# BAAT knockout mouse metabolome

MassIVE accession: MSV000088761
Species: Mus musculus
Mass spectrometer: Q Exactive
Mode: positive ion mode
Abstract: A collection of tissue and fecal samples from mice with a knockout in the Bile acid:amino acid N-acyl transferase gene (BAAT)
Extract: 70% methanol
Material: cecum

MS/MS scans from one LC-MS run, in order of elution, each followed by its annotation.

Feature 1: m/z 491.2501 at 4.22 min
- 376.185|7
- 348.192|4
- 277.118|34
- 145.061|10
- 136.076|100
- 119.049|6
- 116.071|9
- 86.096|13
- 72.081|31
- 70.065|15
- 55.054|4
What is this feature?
C24H35N4O7+; most likely C24H34N4O7 as [M+H]+. No structure assigned. (p = 0.99).
Chance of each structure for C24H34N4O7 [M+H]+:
  0.22 CC(=O)NC(C)C(=O)NC(Cc1ccc(O)cc1)C(=O)NC(C(=O)N1CCCC1C(=O)O)C(C)C (in silico)
  0.78 other
Assigned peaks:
  376.185 = C19H26N3O5+
  348.192 = C18H26N3O4+
  277.118 = C14H17N2O4+
  145.061 = C5H9N2O3+
  136.076 = C8H10NO+
  119.049 = C8H7O+
  116.071 = C5H10NO2+
  86.096 = C5H12N+
  72.081 = C4H10N+
  70.065 = C4H8N+
  55.054 = C4H7+

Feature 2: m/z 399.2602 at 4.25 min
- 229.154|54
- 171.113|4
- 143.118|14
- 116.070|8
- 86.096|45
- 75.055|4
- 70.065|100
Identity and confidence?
C19H35N4O5+; most likely C19H34N4O5 as [M+H]+. No structure assigned. Likely class: Polypeptides. (p = 1.00).
Chance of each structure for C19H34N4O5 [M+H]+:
  0.07 CCC(C)C(NC(=O)CN)C(=O)NC(C(=O)N1CCCC1C(=O)O)C(C)CC (in silico)
  0.06 CCC(C)C(NC(=O)CN)C(=O)NC(CC(C)C)C(=O)N1CCCC1C(=O)O (in silico)
  0.87 other
Assigned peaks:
  229.154 = C11H21N2O3+
  171.113 = C8H15N2O2+
  143.118 = C7H15N2O+
  116.070 = C5H10NO2+
  86.096 = C5H12N+
  75.055 = C2H7N2O+
  70.065 = C4H8N+

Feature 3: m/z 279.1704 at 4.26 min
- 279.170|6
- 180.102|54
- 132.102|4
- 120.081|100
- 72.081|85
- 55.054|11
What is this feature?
Level 3: related to the [M+H]+ ion of Valylphenylalanine, CC(C)C(N)C(=O)NC(Cc1ccccc1)C(=O)O, with +CH2 (+14.0157 Da). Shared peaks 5, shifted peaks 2. Ion C15H23N2O3+, neutral C15H22N2O3. Most simply one more CH2 (methylated form or homolog), position undetermined. The scaffold is a hypothesis.
Assigned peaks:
  279.170 = C15H23N2O3+ (precursor)
  180.102 = C10H14NO2+ loss of C5H9NO
  120.081 = C8H10N+
  72.081 = C4H10N+

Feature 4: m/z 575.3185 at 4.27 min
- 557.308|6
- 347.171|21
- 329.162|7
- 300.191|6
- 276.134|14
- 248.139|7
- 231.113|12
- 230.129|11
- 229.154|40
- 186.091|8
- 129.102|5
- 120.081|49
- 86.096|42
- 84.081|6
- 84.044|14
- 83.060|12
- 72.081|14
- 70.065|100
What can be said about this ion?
C28H43N6O7+; most likely C28H42N6O7 as [M+H]+. No structure assigned. Likely class: Polypeptides. (p = 0.97).
Assigned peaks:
  557.308 = C28H41N6O6+ loss of H2O
  347.171 = C17H23N4O4+
  300.191 = C14H26N3O4+
  276.134 = C14H18N3O3+
  248.139 = C13H18N3O2+
  231.113 = C13H15N2O2+
  230.129 = C13H16N3O+
  229.154 = C11H21N2O3+
  186.091 = C12H12NO+
  129.102 = C6H13N2O+
  120.081 = C8H10N+
  86.096 = C5H12N+
  84.081 = C5H10N+
  84.044 = C4H6NO+
  83.060 = C4H7N2+
  72.081 = C4H10N+
  70.065 = C4H8N+

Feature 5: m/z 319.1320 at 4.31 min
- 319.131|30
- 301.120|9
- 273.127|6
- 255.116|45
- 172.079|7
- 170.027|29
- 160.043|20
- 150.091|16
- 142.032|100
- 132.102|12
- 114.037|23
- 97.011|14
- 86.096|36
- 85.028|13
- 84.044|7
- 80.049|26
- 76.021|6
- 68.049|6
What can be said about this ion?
C13H23N2O5S+ fits the precursor and fragments; [M+H]+ of C13H22N2O5S. Structure not assigned.
Assigned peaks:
  319.131 = C13H23N2O5S+ (precursor)
  273.127 = C12H21N2O3S+ loss of CH2O2
  255.116 = C12H19N2O2S+ loss of CH2O2 + H2O
  172.079 = C8H14NOS+
  170.027 = C7H8NO2S+
  160.043 = C6H10NO2S+
  150.091 = C9H12NO+
  142.032 = C6H8NOS+
  132.102 = C6H14NO2+
  114.037 = C5H8NS+
  97.011 = C5H5S+
  86.096 = C5H12N+
  85.028 = C4H5O2+
  84.044 = C4H6NO+
  80.049 = C5H6N+
  76.021 = C2H6NS+
  68.049 = C4H6N+

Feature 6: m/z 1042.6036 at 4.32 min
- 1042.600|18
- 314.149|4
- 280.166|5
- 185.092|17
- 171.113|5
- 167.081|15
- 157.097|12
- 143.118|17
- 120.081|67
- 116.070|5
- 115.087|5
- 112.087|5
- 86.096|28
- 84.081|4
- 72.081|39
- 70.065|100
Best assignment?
The ion is C49H80N13O12+. Likely class: Polypeptides. (p = 0.91).
Assigned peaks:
  1042.600 = C49H80N13O12+ (precursor)
  314.149 = C17H20N3O3+
  280.166 = C14H22N3O3+
  185.092 = C8H13N2O3+
  171.113 = C8H15N2O2+
  167.081 = C8H11N2O2+
  157.097 = C7H13N2O2+
  143.118 = C7H15N2O+
  120.081 = C8H10N+
  116.070 = C5H10NO2+
  115.087 = C5H11N2O+
  112.087 = C5H10N3+
  86.096 = C5H12N+
  84.081 = C5H10N+
  72.081 = C4H10N+
  70.065 = C4H8N+

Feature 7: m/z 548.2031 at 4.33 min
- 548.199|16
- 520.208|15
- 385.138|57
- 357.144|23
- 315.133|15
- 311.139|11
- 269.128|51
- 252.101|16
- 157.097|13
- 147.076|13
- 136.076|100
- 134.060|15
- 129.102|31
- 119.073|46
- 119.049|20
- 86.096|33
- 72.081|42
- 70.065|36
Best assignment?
C29H30N3O8+; most likely C29H29N3O8 as [M+H]+. No structure assigned. Likely class: Carboxylic acids and derivatives. (p = 0.96).
Chance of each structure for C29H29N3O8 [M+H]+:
  0.26 CC(=O)NC1Cc2cccc(c2)Oc2cc(ccc2O)CC(C(=O)O)NC(=O)C(Cc2ccc(O)cc2)NC1=O
  0.19 CC(=O)NC1Cc2ccc(cc2)Oc2cc(ccc2O)CC(C(=O)O)N=C(O)C(Cc2ccc(O)cc2)N=C1O
  0.03 CC(=O)NC1Cc2ccc(O)c(c2)Oc2ccc(cc2)CC(C(=O)O)NC(=O)C(Cc2ccc(O)cc2)NC1=O (in silico)
  0.52 other
Assigned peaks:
  548.199 = C29H30N3O8+ (precursor)
  520.208 = C28H30N3O7+ loss of CO
  385.138 = C20H21N2O6+
  357.144 = C19H21N2O5+
  315.133 = C17H19N2O4+
  311.139 = C18H19N2O3+
  269.128 = C16H17N2O2+
  252.101 = C16H14NO2+
  157.097 = C7H13N2O2+
  147.076 = C5H11N2O3+
  136.076 = C8H10NO+
  134.060 = C8H8NO+
  129.102 = C6H13N2O+
  119.073 = C8H9N+•
  119.049 = C8H7O+
  86.096 = C5H12N+
  72.081 = C4H10N+
  70.065 = C4H8N+

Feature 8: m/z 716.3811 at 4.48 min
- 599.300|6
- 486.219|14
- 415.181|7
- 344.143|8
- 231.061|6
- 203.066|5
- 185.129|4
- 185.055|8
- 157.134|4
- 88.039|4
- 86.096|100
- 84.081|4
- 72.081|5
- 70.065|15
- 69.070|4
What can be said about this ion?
C31H54N7O12+; most likely C31H53N7O12 as [M+H]+. No structure assigned. Likely class: Carboxylic acids and derivatives. (p = 0.96).
Assigned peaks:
  486.219 = C20H32N5O9+
  344.143 = C26H18N+
  231.061 = C8H11N2O6+
  185.129 = C9H17N2O2+
  185.055 = C7H9N2O4+
  157.134 = C8H17N2O+
  88.039 = C3H6NO2+
  86.096 = C5H12N+
  84.081 = C5H10N+
  72.081 = C4H10N+
  70.065 = C4H8N+
  69.070 = C5H9+

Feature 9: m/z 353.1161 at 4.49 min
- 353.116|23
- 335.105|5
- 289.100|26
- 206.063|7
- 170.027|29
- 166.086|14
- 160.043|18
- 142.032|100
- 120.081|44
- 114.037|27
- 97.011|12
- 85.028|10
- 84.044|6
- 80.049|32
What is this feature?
The ion is C16H21N2O5S+. Likely class: Carboxylic acids and derivatives. (p = 0.95).
Assigned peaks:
  353.116 = C16H21N2O5S+ (precursor)
  335.105 = C16H19N2O4S+ loss of H2O
  289.100 = C15H17N2O2S+ loss of CH2O2 + H2O
  206.063 = C11H12NOS+
  170.027 = C7H8NO2S+
  166.086 = C9H12NO2+
  160.043 = C6H10NO2S+
  142.032 = C6H8NOS+
  120.081 = C8H10N+
  114.037 = C5H8NS+
  97.011 = C5H5S+
  85.028 = C4H5O2+
  84.044 = C4H6NO+
  80.049 = C5H6N+

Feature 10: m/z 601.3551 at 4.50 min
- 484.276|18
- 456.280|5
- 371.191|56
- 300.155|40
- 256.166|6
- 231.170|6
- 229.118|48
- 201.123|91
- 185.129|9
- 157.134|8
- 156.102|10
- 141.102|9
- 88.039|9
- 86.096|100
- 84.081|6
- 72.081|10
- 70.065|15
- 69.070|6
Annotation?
C27H49N6O9+; most likely C27H48N6O9 as [M+H]+. No structure assigned. Likely class: Carboxylic acids and derivatives. (p = 0.99).
Assigned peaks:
  484.276 = C22H38N5O7+
  456.280 = C21H38N5O6+
  371.191 = C16H27N4O6+
  300.155 = C13H22N3O5+
  256.166 = C12H22N3O3+
  231.170 = C11H23N2O3+
  229.118 = C10H17N2O4+
  201.123 = C9H17N2O3+
  185.129 = C9H17N2O2+
  157.134 = C8H17N2O+
  156.102 = C8H14NO2+
  141.102 = C7H13N2O+
  88.039 = C3H6NO2+
  86.096 = C5H12N+
  84.081 = C5H10N+
  72.081 = C4H10N+
  70.065 = C4H8N+
  69.070 = C5H9+

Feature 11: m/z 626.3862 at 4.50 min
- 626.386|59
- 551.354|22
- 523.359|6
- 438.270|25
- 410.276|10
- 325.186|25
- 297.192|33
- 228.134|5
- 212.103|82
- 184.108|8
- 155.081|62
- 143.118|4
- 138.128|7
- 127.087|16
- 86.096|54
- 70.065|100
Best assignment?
C29H52N7O8+; most likely C29H51N7O8 as [M+H]+. No structure assigned. Likely class: Polypeptides. (p = 0.93).
Assigned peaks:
  626.386 = C29H52N7O8+ (precursor)
  551.354 = C27H47N6O6+ loss of C2H5NO2
  523.359 = C26H47N6O5+
  438.270 = C21H36N5O5+
  297.192 = C14H25N4O3+
  228.134 = C10H18N3O3+
  212.103 = C9H14N3O3+
  184.108 = C8H14N3O2+
  155.081 = C7H11N2O2+
  143.118 = C7H15N2O+
  138.128 = C9H16N+
  127.087 = C6H11N2O+
  86.096 = C5H12N+
  70.065 = C4H8N+

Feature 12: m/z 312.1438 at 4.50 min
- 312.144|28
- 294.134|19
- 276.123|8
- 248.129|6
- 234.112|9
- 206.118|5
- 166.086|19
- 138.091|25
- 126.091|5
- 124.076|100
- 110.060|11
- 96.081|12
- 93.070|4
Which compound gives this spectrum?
The ion is C15H22NO6+. (p = 0.99).
Assigned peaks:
  312.144 = C15H22NO6+ (precursor)
  294.134 = C15H20NO5+ loss of H2O
  276.123 = C15H18NO4+ loss of 2 H2O
  248.129 = C14H18NO3+ loss of CH2O2 + H2O
  234.112 = C13H16NO3+ loss of C2H6O3
  206.118 = C12H16NO2+
  166.086 = C9H12NO2+
  138.091 = C8H12NO+
  126.091 = C7H12NO+
  124.076 = C7H10NO+
  110.060 = C6H8NO+
  96.081 = C6H10N+
  93.070 = C7H9+

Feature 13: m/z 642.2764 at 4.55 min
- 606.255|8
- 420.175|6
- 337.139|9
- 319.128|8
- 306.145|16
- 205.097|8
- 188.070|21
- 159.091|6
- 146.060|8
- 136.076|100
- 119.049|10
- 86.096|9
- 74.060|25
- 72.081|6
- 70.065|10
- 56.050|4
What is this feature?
C31H40N5O10+; most likely C31H39N5O10 as [M+H]+. No structure assigned. Likely class: Carboxylic acids and derivatives. (p = 0.99).
Chance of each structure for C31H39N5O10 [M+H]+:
  0.21 CC(O)C(=O)NC(C(=O)NC(Cc1ccc(O)cc1)C(=O)NC(C(=O)NC(Cc1c[nH]c2ccccc12)C(=O)O)C(C)O)C(C)O (in silico)
  0.79 other
Assigned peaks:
  606.255 = C31H36N5O8+ loss of 2 H2O
  420.175 = C20H26N3O7+
  337.139 = C16H21N2O6+
  319.128 = C16H19N2O5+
  306.145 = C15H20N3O4+
  205.097 = C11H13N2O2+
  188.070 = C11H10NO2+
  159.091 = C10H11N2+
  146.060 = C9H8NO+
  136.076 = C8H10NO+
  119.049 = C8H7O+
  86.096 = C5H12N+
  74.060 = C3H8NO+
  72.081 = C4H10N+
  70.065 = C4H8N+
  56.050 = C3H6N+

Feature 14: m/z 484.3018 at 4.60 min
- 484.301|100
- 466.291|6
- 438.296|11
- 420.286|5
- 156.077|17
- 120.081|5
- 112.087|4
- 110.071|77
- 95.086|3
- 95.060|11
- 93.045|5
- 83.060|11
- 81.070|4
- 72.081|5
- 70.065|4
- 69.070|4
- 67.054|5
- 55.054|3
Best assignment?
C24H42N3O7+; most likely C24H41N3O7 as [M+H]+. No structure assigned. Likely class: Carboxylic acids and derivatives. (p = 0.81).
Assigned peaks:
  484.301 = C24H42N3O7+ (precursor)
  466.291 = C24H40N3O6+ loss of H2O
  438.296 = C23H40N3O5+ loss of CH2O2
  420.286 = C23H38N3O4+ loss of CH2O2 + H2O
  156.077 = C6H10N3O2+
  120.081 = C8H10N+
  112.087 = C5H10N3+
  110.071 = C5H8N3+
  95.086 = C7H11+
  95.060 = C5H7N2+
  93.045 = C5H5N2+
  83.060 = C4H7N2+
  81.070 = C6H9+
  72.081 = C4H10N+
  70.065 = C4H8N+
  69.070 = C5H9+
  67.054 = C5H7+
  55.054 = C4H7+

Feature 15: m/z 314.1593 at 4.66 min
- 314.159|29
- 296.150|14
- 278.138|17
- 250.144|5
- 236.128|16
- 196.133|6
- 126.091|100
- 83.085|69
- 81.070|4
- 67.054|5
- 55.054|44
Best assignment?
The ion is C15H24NO6+. Likely class: Carboxylic acids and derivatives. (p = 0.97).
Assigned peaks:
  314.159 = C15H24NO6+ (precursor)
  296.150 = C15H22NO5+ loss of H2O
  278.138 = C15H20NO4+ loss of 2 H2O
  250.144 = C14H20NO3+ loss of CH2O2 + H2O
  236.128 = C13H18NO3+ loss of C2H6O3
  196.133 = C11H18NO2+
  126.091 = C7H12NO+
  83.085 = C6H11+
  81.070 = C6H9+
  67.054 = C5H7+
  55.054 = C4H7+

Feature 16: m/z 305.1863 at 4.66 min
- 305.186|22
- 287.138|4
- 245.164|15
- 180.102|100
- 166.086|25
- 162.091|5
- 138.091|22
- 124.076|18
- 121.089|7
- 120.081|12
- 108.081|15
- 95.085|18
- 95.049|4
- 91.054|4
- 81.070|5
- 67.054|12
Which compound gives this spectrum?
The ion is C17H25N2O3+. (p = 0.98).
Assigned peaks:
  305.186 = C17H25N2O3+ (precursor)
  245.164 = C15H21N2O+ loss of C2H4O2
  180.102 = C10H14NO2+
  166.086 = C9H12NO2+
  162.091 = C10H12NO+
  138.091 = C8H12NO+
  124.076 = C7H10NO+
  120.081 = C8H10N+
  108.081 = C7H10N+
  95.085 = C7H11+
  95.049 = C6H7O+
  91.054 = C7H7+
  81.070 = C6H9+
  67.054 = C5H7+

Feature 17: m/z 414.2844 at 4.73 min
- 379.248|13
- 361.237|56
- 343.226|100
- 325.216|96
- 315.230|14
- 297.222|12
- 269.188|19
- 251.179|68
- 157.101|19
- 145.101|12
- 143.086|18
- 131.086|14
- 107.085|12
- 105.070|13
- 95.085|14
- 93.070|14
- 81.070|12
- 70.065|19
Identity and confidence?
C22H40NO6+; most likely C22H36O6 as [M+NH4]+. No structure assigned. Likely class: Steroids and steroid derivatives. (p = 0.95).
Assigned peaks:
  379.248 = C22H35O5+ loss of H2O + NH3
  361.237 = C22H33O4+ loss of 2 H2O + NH3
  343.226 = C22H31O3+ loss of H9NO3
  325.216 = C22H29O2+ loss of H11NO4
  315.230 = C21H31O2+ loss of CH9NO4
  297.222 = C21H29O+
  251.179 = C19H23+
  157.101 = C12H13+
  145.101 = C11H13+
  143.086 = C11H11+
  131.086 = C10H11+
  107.085 = C8H11+
  105.070 = C8H9+
  95.085 = C7H11+
  93.070 = C7H9+
  81.070 = C6H9+

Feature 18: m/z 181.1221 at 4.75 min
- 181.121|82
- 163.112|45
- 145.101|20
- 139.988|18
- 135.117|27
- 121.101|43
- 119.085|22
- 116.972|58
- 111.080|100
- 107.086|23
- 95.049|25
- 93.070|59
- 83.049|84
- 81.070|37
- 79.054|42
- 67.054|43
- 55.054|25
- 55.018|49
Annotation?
The ion is C11H17O2+. (p = 1.00).
Assigned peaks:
  181.121 = C11H17O2+ (precursor)
  163.112 = C11H15O+ loss of H2O
  145.101 = C11H13+ loss of 2 H2O
  135.117 = C10H15+ loss of CH2O2
  121.101 = C9H13+ loss of C2H4O2
  119.085 = C9H11+ loss of C2H6O2
  111.080 = C7H11O+ loss of C4H6O
  107.086 = C8H11+ loss of C3H6O2
  95.049 = C6H7O+ loss of C5H10O
  93.070 = C7H9+ loss of C4H8O2
  83.049 = C5H7O+ loss of C6H10O
  81.070 = C6H9+
  79.054 = C6H7+
  67.054 = C5H7+
  55.054 = C4H7+
  55.018 = C3H3O+

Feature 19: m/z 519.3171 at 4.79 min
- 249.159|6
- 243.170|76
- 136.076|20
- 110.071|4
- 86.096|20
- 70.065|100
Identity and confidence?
The ion is C27H43N4O6+. Likely class: Polypeptides. (p = 0.97).
Assigned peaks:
  249.159 = C14H21N2O2+
  243.170 = C12H23N2O3+
  136.076 = C8H10NO+
  110.071 = C5H8N3+
  86.096 = C5H12N+
  70.065 = C4H8N+

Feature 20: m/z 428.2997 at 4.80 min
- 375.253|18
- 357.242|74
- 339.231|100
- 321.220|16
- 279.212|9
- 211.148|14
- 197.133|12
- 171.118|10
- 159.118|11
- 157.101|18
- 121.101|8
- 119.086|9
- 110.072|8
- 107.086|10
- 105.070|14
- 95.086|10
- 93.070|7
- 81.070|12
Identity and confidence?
C23H42NO6+; most likely C23H38O6 as [M+NH4]+. No structure assigned. Likely class: Steroids and steroid derivatives. (p = 0.96).
Assigned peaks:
  375.253 = C23H35O4+ loss of 2 H2O + NH3
  357.242 = C23H33O3+ loss of H9NO3
  339.231 = C23H31O2+ loss of H11NO4
  279.212 = C21H27+
  211.148 = C16H19+
  197.133 = C15H17+
  159.118 = C12H15+
  157.101 = C12H13+
  121.101 = C9H13+
  119.086 = C9H11+
  107.086 = C8H11+
  105.070 = C8H9+
  95.086 = C7H11+
  93.070 = C7H9+
  81.070 = C6H9+

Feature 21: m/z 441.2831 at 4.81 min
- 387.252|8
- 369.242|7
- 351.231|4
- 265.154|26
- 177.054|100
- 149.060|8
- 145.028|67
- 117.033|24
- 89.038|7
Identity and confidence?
No confident match or formula.

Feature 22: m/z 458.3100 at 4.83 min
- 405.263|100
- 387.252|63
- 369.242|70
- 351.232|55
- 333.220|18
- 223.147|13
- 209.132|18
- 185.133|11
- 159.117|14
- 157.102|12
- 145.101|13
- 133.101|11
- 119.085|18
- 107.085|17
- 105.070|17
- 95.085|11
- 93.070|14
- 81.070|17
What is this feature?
Ion formula probably C24H44NO7+. Likely class: Steroids and steroid derivatives. (p = 0.72).
Assigned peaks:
  405.263 = C24H37O5+ loss of 2 H2O + NH3
  387.252 = C24H35O4+ loss of H9NO3
  369.242 = C24H33O3+ loss of H11NO4
  223.147 = C17H19+
  209.132 = C16H17+
  185.133 = C14H17+
  159.117 = C12H15+
  157.102 = C12H13+
  145.101 = C11H13+
  133.101 = C10H13+
  119.085 = C9H11+
  107.085 = C8H11+
  105.070 = C8H9+
  95.085 = C7H11+
  93.070 = C7H9+
  81.070 = C6H9+

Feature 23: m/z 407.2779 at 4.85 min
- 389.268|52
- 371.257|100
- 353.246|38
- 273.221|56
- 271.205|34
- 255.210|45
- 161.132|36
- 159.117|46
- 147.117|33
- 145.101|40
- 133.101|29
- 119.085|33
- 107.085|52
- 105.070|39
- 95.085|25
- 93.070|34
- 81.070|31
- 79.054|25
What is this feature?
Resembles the [M+H-H2O]+ spectrum of cholic acid (CC(CCC(=O)O)C1CCC2C3C(O)CC4CC(O)CCC4(C)C3CC(O)C12C, m/z 391.2843); the precursor differs by +O. (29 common, 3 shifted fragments) Ion formula C24H39O5+. The link is tentative.
Assigned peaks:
  389.268 = C24H37O4+ loss of H2O
  371.257 = C24H35O3+ loss of 2 H2O
  353.246 = C24H33O2+ loss of 3 H2O
  161.132 = C12H17+
  159.117 = C12H15+
  147.117 = C11H15+
  145.101 = C11H13+
  133.101 = C10H13+
  119.085 = C9H11+
  107.085 = C8H11+
  105.070 = C8H9+
  95.085 = C7H11+
  93.070 = C7H9+
  81.070 = C6H9+
  79.054 = C6H7+

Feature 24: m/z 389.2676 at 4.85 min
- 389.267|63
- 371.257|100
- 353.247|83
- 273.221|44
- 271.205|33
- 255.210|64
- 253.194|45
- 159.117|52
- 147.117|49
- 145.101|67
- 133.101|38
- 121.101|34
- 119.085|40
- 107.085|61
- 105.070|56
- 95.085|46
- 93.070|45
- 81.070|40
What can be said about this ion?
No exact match. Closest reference: Bufalin, CC12CCC(O)CC1CCC1C2CCC2(C)C(c3ccc(=O)oc3)CCC12O ([M+H]+ 387.2530), shifted by +2.0157 (+H2). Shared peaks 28, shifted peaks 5. Formula C24H36O4, [M+H]+. The formula is firmer than the structure. May be an in-source fragment of 23.
Assigned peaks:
  389.267 = C24H37O4+ (precursor)
  371.257 = C24H35O3+ loss of H2O
  353.247 = C24H33O2+ loss of 2 H2O
  255.210 = C19H27+
  159.117 = C12H15+
  147.117 = C11H15+
  145.101 = C11H13+
  133.101 = C10H13+
  121.101 = C9H13+
  119.085 = C9H11+
  107.085 = C8H11+
  105.070 = C8H9+
  95.085 = C7H11+
  93.070 = C7H9+
  81.070 = C6H9+

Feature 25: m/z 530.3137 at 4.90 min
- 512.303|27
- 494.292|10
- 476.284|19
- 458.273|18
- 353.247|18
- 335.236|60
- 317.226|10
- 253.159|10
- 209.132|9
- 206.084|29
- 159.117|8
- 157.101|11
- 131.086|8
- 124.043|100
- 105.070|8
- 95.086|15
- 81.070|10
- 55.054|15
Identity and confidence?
C27H48NO7S+; most likely C27H47NO7S as [M+H]+. No structure assigned. Likely class: Steroids and steroid derivatives. (p = 0.94).
Assigned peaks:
  512.303 = C27H46NO6S+ loss of H2O
  494.292 = C27H44NO5S+ loss of 2 H2O
  476.284 = C27H42NO4S+ loss of 3 H2O
  458.273 = C27H40NO3S+ loss of H8O4
  353.247 = C24H33O2+
  335.236 = C24H31O+
  317.226 = C24H29+
  253.159 = C18H21O+
  209.132 = C16H17+
  206.084 = C8H16NO3S+
  159.117 = C12H15+
  157.101 = C12H13+
  131.086 = C10H11+
  124.043 = C3H10NO2S+
  105.070 = C8H9+
  95.086 = C7H11+
  81.070 = C6H9+
  55.054 = C4H7+

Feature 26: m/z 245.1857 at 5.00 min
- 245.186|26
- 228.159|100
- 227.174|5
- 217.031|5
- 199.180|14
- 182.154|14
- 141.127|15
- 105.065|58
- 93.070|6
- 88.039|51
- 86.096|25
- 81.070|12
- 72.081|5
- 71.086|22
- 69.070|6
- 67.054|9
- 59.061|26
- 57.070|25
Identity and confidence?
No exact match. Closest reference: Asn-C9:0, CCCCCCCCC(=O)NC(CC(N)=O)C(=O)O ([M+H]+ 273.1809), shifted by -27.9949 (-CO). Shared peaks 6, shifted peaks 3. That gives C12H24N2O3 ([M+H]+). The link is tentative.
Assigned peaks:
  245.186 = C12H25N2O3+ (precursor)
  228.159 = C12H22NO3+ loss of NH3
  141.127 = C9H17O+
  105.065 = C3H9N2O2+
  88.039 = C3H6NO2+
  81.070 = C6H9+
  71.086 = C5H11+
  67.054 = C5H7+
  59.061 = C2H7N2+
  57.070 = C4H9+

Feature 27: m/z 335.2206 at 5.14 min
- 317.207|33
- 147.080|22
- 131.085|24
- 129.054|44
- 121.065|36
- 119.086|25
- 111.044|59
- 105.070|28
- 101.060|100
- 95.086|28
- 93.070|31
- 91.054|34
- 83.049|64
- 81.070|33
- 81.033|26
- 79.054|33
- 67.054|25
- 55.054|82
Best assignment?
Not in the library, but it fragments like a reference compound (CCC=CCC(O)C=CC1C(O)CC2OC(=CCCCC(=O)O)CC21) offset by -15.9949 = -O. (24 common, 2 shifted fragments) Formula C20H30O4, [M+H]+. Treat the relationship as a lead only.
Assigned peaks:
  147.080 = C10H11O+
  131.085 = C10H11+
  129.054 = C6H9O3+
  121.065 = C8H9O+
  119.086 = C9H11+
  111.044 = C6H7O2+
  105.070 = C8H9+
  101.060 = C5H9O2+
  95.086 = C7H11+
  93.070 = C7H9+
  91.054 = C7H7+
  83.049 = C5H7O+
  81.070 = C6H9+
  79.054 = C6H7+
  67.054 = C5H7+
  55.054 = C4H7+

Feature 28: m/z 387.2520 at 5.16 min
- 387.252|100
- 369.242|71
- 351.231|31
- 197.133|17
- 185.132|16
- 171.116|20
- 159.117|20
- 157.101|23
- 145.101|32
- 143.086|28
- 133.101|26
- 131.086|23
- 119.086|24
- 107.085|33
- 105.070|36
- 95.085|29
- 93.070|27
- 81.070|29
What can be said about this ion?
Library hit: Bufalin; C24H34O4; [M+H]+; CC12CCC(O)CC1CCC1C2CCC2(C)C(c3ccc(=O)oc3)CCC12O. Class: Lipids and lipid-like molecules > Steroids and steroid derivatives.
Assigned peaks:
  387.252 = C24H35O4+ (precursor)
  369.242 = C24H33O3+ loss of H2O
  351.231 = C24H31O2+ loss of 2 H2O
  197.133 = C15H17+
  185.132 = C14H17+
  171.116 = C13H15+
  159.117 = C12H15+
  157.101 = C12H13+
  145.101 = C11H13+
  143.086 = C11H11+
  133.101 = C10H13+
  131.086 = C10H11+
  119.086 = C9H11+
  107.085 = C8H11+
  105.070 = C8H9+
  95.085 = C7H11+
  93.070 = C7H9+
  81.070 = C6H9+

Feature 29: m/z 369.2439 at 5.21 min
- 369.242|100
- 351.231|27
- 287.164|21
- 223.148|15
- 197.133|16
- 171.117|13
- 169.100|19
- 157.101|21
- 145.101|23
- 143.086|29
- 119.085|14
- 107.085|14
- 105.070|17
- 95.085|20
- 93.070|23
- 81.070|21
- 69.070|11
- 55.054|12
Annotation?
Level 3: related to the [M+H-2H2O]+ ion of cholic acid, CC(CCC(=O)O)C1CCC2C3C(O)CC4CC(O)CCC4(C)C3CC(O)C12C, with -H4 (-4.0313 Da). 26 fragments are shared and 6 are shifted. That gives C24H33O3+. The scaffold is a hypothesis. May be an in-source fragment of 28.
Assigned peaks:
  369.242 = C24H33O3+ (precursor)
  223.148 = C17H19+
  197.133 = C15H17+
  171.117 = C13H15+
  169.100 = C13H13+
  157.101 = C12H13+
  145.101 = C11H13+
  143.086 = C11H11+
  119.085 = C9H11+
  107.085 = C8H11+
  105.070 = C8H9+
  95.085 = C7H11+
  93.070 = C7H9+
  81.070 = C6H9+
  69.070 = C5H9+
  55.054 = C4H7+
